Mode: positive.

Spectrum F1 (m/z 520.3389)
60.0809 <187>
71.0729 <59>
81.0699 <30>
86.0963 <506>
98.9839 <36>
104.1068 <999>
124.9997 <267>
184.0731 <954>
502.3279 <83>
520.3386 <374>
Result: LPC 18:2, C26H50NO7P, [M+H]+; lysophosphatidylcholine by its class-specific fragments. RT = 7.2 min.
Annotated peaks: 60.0809 C3H10N+; 86.0963 C5H12N+; 104.1068 C5H14NO+; 124.9997 C2H6O4P+; 184.0731 C5H15NO4P+; 502.3279 C26H49NO6P+ (loss of H2O); 520.3386 C26H51NO7P+ precursor

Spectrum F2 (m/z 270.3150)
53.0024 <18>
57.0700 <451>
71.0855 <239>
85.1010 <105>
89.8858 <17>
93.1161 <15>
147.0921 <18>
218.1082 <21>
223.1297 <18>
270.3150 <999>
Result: Composition C18H40N+; not identified further. RT = 7.3 min.
Annotated peaks: 57.0700 C4H9+; 71.0855 C5H11+; 85.1010 C6H13+; 270.3150 C18H40N+ precursor

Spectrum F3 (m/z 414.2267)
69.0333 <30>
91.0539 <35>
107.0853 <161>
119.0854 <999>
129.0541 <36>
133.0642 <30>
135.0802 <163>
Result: Composition C24H32NO5+; not identified further. RT = 7.4 min.
Annotated peaks: 107.0853 C8H11+; 119.0854 C9H11+; 135.0802 C9H11O+

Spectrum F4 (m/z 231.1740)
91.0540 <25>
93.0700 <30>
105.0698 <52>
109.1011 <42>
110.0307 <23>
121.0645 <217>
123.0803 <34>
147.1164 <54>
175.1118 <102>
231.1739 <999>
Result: Composition C16H23O+; not identified further. RT = 7.4 min.
Annotated peaks: 91.0540 C7H7+; 93.0700 C7H9+; 105.0698 C8H9+; 109.1011 C8H13+; 121.0645 C8H9O+; 123.0803 C8H11O+; 147.1164 C11H15+ (loss of C5H8O); 175.1118 C12H15O+ (loss of C4H8); 231.1739 C16H23O+ precursor

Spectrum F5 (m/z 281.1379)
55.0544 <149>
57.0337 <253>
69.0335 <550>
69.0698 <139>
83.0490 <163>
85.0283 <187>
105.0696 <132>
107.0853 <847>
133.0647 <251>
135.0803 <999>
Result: Composition C15H21O5+; not identified further. RT = 7.4 min.
Structure candidates for C15H22O6 [M+H-H2O]+, most likely first: Cc1ccc(C2OC(CO)C(O)C(C(O)CO)O2)cc1C (0.27); Cc1ccc(C2OCC(O)C(C(O)C(O)CO)O2)cc1C (0.09); Cc1ccc(C2OCC(O)C(C(O)C(O)CO)O2)c(C)c1 (0.07); none of these (0.57)
Annotated peaks: 55.0544 C4H7+; 57.0337 C3H5O+; 69.0335 C4H5O+; 69.0698 C5H9+; 83.0490 C5H7O+; 85.0283 C4H5O2+; 105.0696 C8H9+; 107.0853 C8H11+; 133.0647 C9H9O+; 135.0803 C9H11O+

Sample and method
Source: Mus musculus
Instrument: Q Exactive
Study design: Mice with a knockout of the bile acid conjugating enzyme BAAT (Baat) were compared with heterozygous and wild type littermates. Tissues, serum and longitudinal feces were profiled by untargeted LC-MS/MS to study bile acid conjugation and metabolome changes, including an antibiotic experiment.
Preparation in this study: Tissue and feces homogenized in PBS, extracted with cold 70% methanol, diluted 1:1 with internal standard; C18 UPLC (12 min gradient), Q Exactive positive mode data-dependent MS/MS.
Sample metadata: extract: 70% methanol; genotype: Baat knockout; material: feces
Dataset: BAAT knockout mouse metabolome
Tags: Mouse, bile acid, BAAT
